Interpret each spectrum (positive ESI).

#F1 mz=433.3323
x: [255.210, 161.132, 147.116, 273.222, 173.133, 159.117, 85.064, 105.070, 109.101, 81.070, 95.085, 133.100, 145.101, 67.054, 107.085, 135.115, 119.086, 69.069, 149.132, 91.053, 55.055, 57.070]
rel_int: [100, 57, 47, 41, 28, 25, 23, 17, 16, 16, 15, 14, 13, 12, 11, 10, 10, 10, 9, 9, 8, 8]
annotation: ["C19H27+ (loss of C8H18O4)", "C12H17+", "C11H15+", "C19H29O+ (loss of C8H16O3)", "C13H17+", "C12H15+", "C5H9O+", "C8H9+", "C8H13+", "C6H9+", "C7H11+", "C10H13+", "C11H13+", "C5H7+", "C8H11+", null, "C9H11+", "C5H9+", "C11H17+", "C7H7+", "C4H7+", null]
What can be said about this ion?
Level 3: related to the [M+H]+ ion of Tigogenin, CC1CCC2(OC1)OC1CC3C4CCC5CC(O)CCC5(C)C4CCC3(C)C1C2C, with +O (+15.9949 Da). That gives C27H44O4 ([M+H]+). Most simply an extra oxygen (hydroxylated or oxidized form), position undetermined. The scaffold is a hypothesis. Retention 231 s.

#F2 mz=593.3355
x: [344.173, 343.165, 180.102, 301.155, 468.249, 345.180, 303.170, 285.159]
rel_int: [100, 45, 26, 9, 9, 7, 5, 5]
annotation: ["C19H24N2O4+•", "C19H23N2O4+", "C10H14NO2+", "C17H21N2O3+", "C26H34N3O5+ (loss of C7H11NO)", "C19H25N2O4+", "C17H23N2O3+", "C17H21N2O2+"]
Which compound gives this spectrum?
Likely formula C33H44N4O6 ([M+H]+, ion C33H45N4O6+). Likely class: Tetrapyrroles and derivatives. (p = 0.99). Retention 240 s.
Possible structures for C33H44N4O6 [M+H]+ (probability): 56% Urobilinogen, CCC1=C(C)C(Cc2[nH]c(Cc3[nH]c(CC4NC(=O)C(C)=C4CC)c(C)c3CCC(=O)O)c(CCC(=O)O)c2C)NC1=O; 5% CCC=C(C)C(Cc1[nH]c(C=C2N=C(CC3NC(=O)C(C)=C3CC)C(C)=C2CCC(=O)O)c(CCC(=O)O)c1C)NC=O; 39% none of these

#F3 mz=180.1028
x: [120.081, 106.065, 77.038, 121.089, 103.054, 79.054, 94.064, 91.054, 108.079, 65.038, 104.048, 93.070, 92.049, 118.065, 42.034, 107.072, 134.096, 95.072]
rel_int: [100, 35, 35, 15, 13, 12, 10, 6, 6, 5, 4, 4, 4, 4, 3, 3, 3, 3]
annotation: ["C8H10N+ (loss of C2H4O2)", "C7H8N+ (loss of C3H6O2)", "C6H5+ (loss of C4H9NO2)", null, "C8H7+ (loss of C2H7NO2)", "C6H7+ (loss of C4H7NO2)", "C6H8N+ (loss of C4H6O2)", "C7H7+ (loss of C3H7NO2)", null, null, null, "C7H9+ (loss of C3H5NO2)", "C6H6N+ (loss of C4H8O2)", "C8H8N+ (loss of C2H6O2)", null, null, "C9H12N+ (loss of CH2O2)", null]
Which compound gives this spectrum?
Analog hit: 2-Hydroxy-N-phenylpropanamide | CC(O)C(=O)Nc1ccccc1 | [M+H]+ | delta +14.0157 | +CH2. Likely C10H13NO2, observed as [M+H]+. Most simply one more CH2 (methylated form or homolog), position undetermined. The formula is firmer than the structure. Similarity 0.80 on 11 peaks. Retention 258 s.

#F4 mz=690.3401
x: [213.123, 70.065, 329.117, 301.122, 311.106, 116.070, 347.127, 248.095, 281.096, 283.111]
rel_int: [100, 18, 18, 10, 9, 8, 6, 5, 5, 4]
annotation: ["C10H17N2O3+", "C4H8N+", null, null, null, "C5H10NO2+", null, null, "C21H13O+", null]
What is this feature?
Composition C30H52N5O11S+; not identified further. (p = 0.91). Retention 263 s.

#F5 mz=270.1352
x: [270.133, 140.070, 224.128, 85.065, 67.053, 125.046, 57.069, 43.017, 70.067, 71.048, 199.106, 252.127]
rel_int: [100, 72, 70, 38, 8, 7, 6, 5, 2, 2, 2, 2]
annotation: ["C13H20NO5+ precursor", "C7H10NO2+ (loss of C6H10O3)", "C12H18NO3+ (loss of CH2O2)", "C5H9O+ (loss of C8H11NO4)", "C5H7+", null, "C4H9+", "C2H3O+", null, null, null, null]
Which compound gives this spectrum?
Likely formula C13H19NO5 ([M+H]+, ion C13H20NO5+). (p = 0.91). Retention 281 s.

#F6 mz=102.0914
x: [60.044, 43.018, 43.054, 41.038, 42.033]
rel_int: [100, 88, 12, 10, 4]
annotation: ["C2H6NO+ (loss of C3H6)", "C2H3O+ (loss of C3H9N)", "C3H7+ (loss of C2H5NO)", "C3H5+ (loss of C2H7NO)", "C2H4N+ (loss of C3H8O)"]
What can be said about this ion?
Composition C5H12NO+; not identified further. (p = 0.99). Retention 427 s.

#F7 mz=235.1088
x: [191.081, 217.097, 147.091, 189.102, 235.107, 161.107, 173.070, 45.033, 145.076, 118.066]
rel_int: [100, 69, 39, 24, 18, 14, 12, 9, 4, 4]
annotation: ["C10H11N2O2+ (loss of C2H4O)", "C12H13N2O2+ (loss of H2O)", "C9H11N2+ (loss of C3H4O3)", "C11H13N2O+ (loss of CH2O2)", "C12H15N2O3+ precursor", "C10H13N2+ (loss of C2H2O3)", "C10H9N2O+ (loss of C2H6O2)", "C2H5O+ (loss of C10H10N2O2)", "C9H9N2+ (loss of C3H6O3)", null]
What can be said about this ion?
Likely formula C12H14N2O3 ([M+H]+, ion C12H15N2O3+). Likely class: Diazanaphthalenes. (p = 0.98). Retention 436 s.
Possible structures for C12H14N2O3 [M+H]+ (probability): 51% 4-(2-hydroxyethyl)-6,7-dimethyl-1H-quinoxaline-2,3-dione, Cc1cc2[nH]c(=O)c(=O)n(CCO)c2cc1C; 49% none of these

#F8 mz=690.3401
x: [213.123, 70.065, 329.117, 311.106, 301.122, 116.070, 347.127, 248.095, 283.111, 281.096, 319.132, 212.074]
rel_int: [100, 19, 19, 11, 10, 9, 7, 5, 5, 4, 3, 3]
annotation: ["C10H17N2O3+", "C4H8N+", null, null, null, "C5H10NO2+", null, null, null, null, null, null]
What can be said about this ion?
Composition C30H52N5O11S+; not identified further. (p = 0.91). Retention 441 s.

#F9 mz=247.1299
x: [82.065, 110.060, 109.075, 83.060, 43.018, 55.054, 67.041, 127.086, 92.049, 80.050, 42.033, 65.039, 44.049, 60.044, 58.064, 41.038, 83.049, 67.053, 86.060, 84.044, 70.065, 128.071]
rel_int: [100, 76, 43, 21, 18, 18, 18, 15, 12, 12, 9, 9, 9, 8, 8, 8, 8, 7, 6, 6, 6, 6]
annotation: ["C5H8N+ (loss of C5H11NO5)", "C6H8NO+ (loss of C4H11NO4)", "C6H9N2+ (loss of C4H10O5)", "C4H7N2+ (loss of C6H12O5)", "C2H3O+", "C4H7+ (loss of C6H12N2O5)", null, "C6H11N2O+ (loss of C4H8O4)", "C6H6N+ (loss of C4H13NO5)", "C5H6N+ (loss of C5H13NO5)", "C2H4N+", "C5H5+ (loss of C5H14N2O5)", "C2H6N+", "C2H6NO+ (loss of C8H13NO4)", "C3H8N+ (loss of C7H11NO5)", "C3H5+", "C5H7O+ (loss of C5H12N2O4)", "C5H7+ (loss of C5H12N2O5)", "C4H8NO+ (loss of C6H11NO4)", "C4H6NO+ (loss of C6H13NO4)", "C4H8N+ (loss of C6H11NO5)", "C6H10NO2+ (loss of C4H9NO3)"]
Which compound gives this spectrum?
Likely formula C10H18N2O5 ([M+H]+, ion C10H19N2O5+). (p = 0.97). Retention 483 s.
Possible structures for C10H18N2O5 [M+H]+ (probability): 47% 2,4-diacetamido-2,4,6-trideoxy-altrose, CC(=O)NC1C(C)OC(O)C(NC(C)=O)C1O; 6% CC(=O)NC1C(O)OC(C)C(O)C1NC(C)=O; 5% CC(=O)NC(C(O)O)C1OC(C)C1NC(C)=O; 42% none of these

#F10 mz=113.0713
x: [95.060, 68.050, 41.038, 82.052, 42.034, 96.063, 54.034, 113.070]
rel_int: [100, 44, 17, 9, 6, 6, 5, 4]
annotation: ["C5H7N2+ (loss of H2O)", "C4H6N+ (loss of CH3NO)", "C3H5+ (loss of C2H4N2O)", null, "C2H4N+ (loss of C3H5NO)", null, "C3H4N+ (loss of C2H5NO)", "C5H9N2O+ precursor"]
Which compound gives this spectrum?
Likely formula C5H8N2O ([M+H]+, ion C5H9N2O+). Likely class: Azoles. (p = 0.94). Retention 503 s.
Possible structures for C5H8N2O [M+H]+ (probability): 25% OCCc1c[nH]cn1; 75% none of these

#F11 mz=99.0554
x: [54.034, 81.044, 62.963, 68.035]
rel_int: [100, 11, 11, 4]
annotation: ["C3H4N+ (loss of CH3NO)", "C4H5N2+ (loss of H2O)", null, null]
Which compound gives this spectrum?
Likely formula C4H6N2O ([M+H]+, ion C4H7N2O+). (p = 0.95). Retention 567 s.
Possible structures for C4H6N2O [M+H]+ (probability): 46% 1H-imidazol-5-ylmethanol, OCc1cnc[nH]1; 3% 2H-imidazol-2-ylmethanol, OCC1N=CC=N1; 51% none of these

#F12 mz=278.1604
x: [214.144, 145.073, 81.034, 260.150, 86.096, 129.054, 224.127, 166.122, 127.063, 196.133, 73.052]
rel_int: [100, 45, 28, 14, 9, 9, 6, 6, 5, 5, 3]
annotation: ["C11H20NO3+ (loss of CH2O2 + H2O)", null, "C5H5O+ (loss of C7H19NO5)", null, "C5H12N+ (loss of C7H12O6)", "C6H9O3+ (loss of C6H15NO3)", "C12H18NO3+ (loss of 3 H2O)", "C10H16NO+ (loss of C2H8O5)", null, "C11H18NO2+ (loss of CH6O4)", null]
Identity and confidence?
Likely formula C12H23NO6 ([M+H]+, ion C12H24NO6+). Likely class: Carboxylic acids and derivatives. (p = 0.96). Retention 570 s.

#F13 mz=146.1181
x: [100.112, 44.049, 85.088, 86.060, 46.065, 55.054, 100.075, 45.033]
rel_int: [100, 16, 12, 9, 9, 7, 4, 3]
annotation: ["C6H14N+ (loss of CH2O2)", "C2H6N+ (loss of C5H10O2)", null, "C4H8NO+ (loss of C3H8O)", "C2H8N+ (loss of C5H8O2)", "C4H7+ (loss of C3H9NO2)", "C5H10NO+ (loss of C2H6O)", null]
What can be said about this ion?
Composition C7H16NO2+; not identified further. Likely class: Carboxylic acids and derivatives. (p = 1.00). Retention 627 s.

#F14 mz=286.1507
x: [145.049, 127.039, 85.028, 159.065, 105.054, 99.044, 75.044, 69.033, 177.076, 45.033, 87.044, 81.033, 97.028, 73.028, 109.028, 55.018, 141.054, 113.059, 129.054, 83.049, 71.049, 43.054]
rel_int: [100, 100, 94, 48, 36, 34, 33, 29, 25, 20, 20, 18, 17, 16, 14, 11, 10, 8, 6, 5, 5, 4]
annotation: ["C6H9O4+ (loss of C4H15NO4)", "C6H7O3+ (loss of C4H17NO5)", "C4H5O2+", "C7H11O4+ (loss of C3H13NO4)", "C4H9O3+ (loss of C6H15NO5)", "C5H7O2+ (loss of C5H17NO6)", "C3H7O2+", "C4H5O+", "C7H13O5+ (loss of C3H11NO3)", "C2H5O+", "C4H7O2+ (loss of C6H17NO6)", "C5H5O+", "C5H5O2+ (loss of C5H19NO6)", "C3H5O2+", "C6H5O2+ (loss of C4H19NO6)", "C3H3O+", "C7H9O3+ (loss of C3H15NO5)", "C6H9O2+ (loss of C4H15NO6)", "C6H9O3+ (loss of C4H15NO5)", "C5H7O+", "C4H7O+", "C3H7+"]
What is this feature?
Likely formula C10H20O8 ([M+NH4]+, ion C10H24NO8+). (p = 0.95). Retention 679 s.
Possible structures for C10H20O8 [M+NH4]+ (probability): 7% COC1C(CO)OC(OCC(O)CO)C(O)C1O; 5% COCC1OC(OCC(O)CO)C(O)C(O)C1O (in silico); 5% COC1C(O)C(CO)OC(OCC(O)CO)C1O; 83% none of these

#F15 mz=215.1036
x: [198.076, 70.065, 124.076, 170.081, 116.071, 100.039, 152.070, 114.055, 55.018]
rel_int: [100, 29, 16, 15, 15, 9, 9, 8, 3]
annotation: ["C9H12NO4+ (loss of NH3)", "C4H8N+ (loss of C5H7NO4)", "C7H10NO+ (loss of C2H5NO3)", "C8H12NO3+ (loss of CH3NO)", "C5H10NO2+ (loss of C4H5NO2)", "C4H6NO2+ (loss of C5H9NO2)", "C8H10NO2+ (loss of CH5NO2)", "C5H8NO2+ (loss of C4H7NO2)", null]
What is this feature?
Likely formula C9H14N2O4 ([M+H]+, ion C9H15N2O4+). Likely class: Carboxylic acids and derivatives. (p = 0.99). Retention 683 s.
Possible structures for C9H14N2O4 [M+H]+ (probability): 22% NC(=O)CCC(=O)N1CCCC1C(=O)O (in silico); 78% none of these

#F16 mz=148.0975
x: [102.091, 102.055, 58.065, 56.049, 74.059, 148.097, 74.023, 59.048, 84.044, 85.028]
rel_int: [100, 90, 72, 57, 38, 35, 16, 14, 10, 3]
annotation: ["C5H12NO+ (loss of CH2O2)", "C4H8NO2+ (loss of C2H6O)", "C3H8N+ (loss of C3H6O3)", "C3H6N+ (loss of C3H8O3)", "C3H8NO+ (loss of C3H6O2)", "C6H14NO3+ precursor", "C2H4NO2+ (loss of C4H10O)", "C3H7O+ (loss of C3H7NO2)", "C4H6NO+ (loss of C2H8O2)", null]
Which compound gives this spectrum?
Composition C6H14NO3+; not identified further. Likely class: Carboxylic acids and derivatives. (p = 1.00). Retention 690 s.

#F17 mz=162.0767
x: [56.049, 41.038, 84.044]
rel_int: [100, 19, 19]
annotation: ["C3H6N+ (loss of C3H6O4)", "C3H5+ (loss of C3H7NO4)", "C4H6NO+ (loss of C2H6O3)"]
Identity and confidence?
Likely formula C6H11NO4 ([M+H]+, ion C6H12NO4+). Likely class: Carboxylic acids and derivatives. (p = 0.99). Retention 723 s.
Possible structures for C6H11NO4 [M+H]+ (probability): 26% Glutamic acid gamma methyl ester, COC(=O)CCC(N)C(=O)O; 14% methyl glutamate, COC(=O)C(N)CCC(=O)O; 60% none of these

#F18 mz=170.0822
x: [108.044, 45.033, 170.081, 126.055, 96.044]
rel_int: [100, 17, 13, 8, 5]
annotation: ["C6H6NO+ (loss of C2H6O2)", "C2H5O+ (loss of C6H7NO2)", "C8H12NO3+ precursor", "C6H8NO2+ (loss of C2H4O)", "C5H6NO+ (loss of C3H6O2)"]
What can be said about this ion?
Composition C8H12NO3+; not identified further. Likely class: Pyridines and derivatives. (p = 0.96). Retention 768 s.

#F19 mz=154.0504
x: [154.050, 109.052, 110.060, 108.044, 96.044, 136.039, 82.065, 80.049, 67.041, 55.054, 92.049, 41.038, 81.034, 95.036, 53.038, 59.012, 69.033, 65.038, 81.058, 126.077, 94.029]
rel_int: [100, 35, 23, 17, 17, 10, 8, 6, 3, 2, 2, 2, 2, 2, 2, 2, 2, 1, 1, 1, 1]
annotation: ["C7H8NO3+ precursor", "C6H7NO+•", "C6H8NO+ (loss of CO2)", "C6H6NO+ (loss of CH2O2)", "C5H6NO+ (loss of C2H2O2)", "C7H6NO2+ (loss of H2O)", "C5H8N+ (loss of C2O3)", "C5H6N+ (loss of C2H2O3)", null, null, "C6H6N+ (loss of CH2O3)", "C3H5+ (loss of C4H3NO3)", "C5H5O+ (loss of C2H3NO2)", null, null, null, null, "C5H5+ (loss of C2H3NO3)", null, null, "C5H4NO+ (loss of C2H4O2)"]
Identity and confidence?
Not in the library, but it fragments like 3-Pyridylacetic acid (O=C(O)Cc1cccnc1) offset by +15.9949 = +O. Likely C7H7NO3, observed as [M+H]+. Treat the relationship as a lead only. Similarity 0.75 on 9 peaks. Retention 782 s.

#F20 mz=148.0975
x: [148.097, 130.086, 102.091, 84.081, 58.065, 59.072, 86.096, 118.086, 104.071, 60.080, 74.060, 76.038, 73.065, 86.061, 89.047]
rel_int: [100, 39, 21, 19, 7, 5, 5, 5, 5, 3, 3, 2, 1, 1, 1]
annotation: ["C6H14NO3+ precursor", "C6H12NO2+ (loss of H2O)", "C5H12NO+ (loss of CH2O2)", "C5H10N+ (loss of CH2O2 + H2O)", "C3H8N+ (loss of C3H6O3)", null, "C5H12N+ (loss of CH2O3)", "C5H12NO2+ (loss of CH2O)", "C4H10NO2+ (loss of C2H4O)", "C3H10N+ (loss of C3H4O3)", "C3H8NO+ (loss of C3H6O2)", null, null, null, null]
What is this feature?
Composition C6H14NO3+; not identified further. Likely class: Carboxylic acids and derivatives. (p = 1.00). Retention 784 s.

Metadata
Sample origin: Mus musculus
Acquired on: Agilent 6545 series quadrupole
Sample metadata: material: feces; time: day 5; mouse group: A; strain: C57BL/6
Dataset: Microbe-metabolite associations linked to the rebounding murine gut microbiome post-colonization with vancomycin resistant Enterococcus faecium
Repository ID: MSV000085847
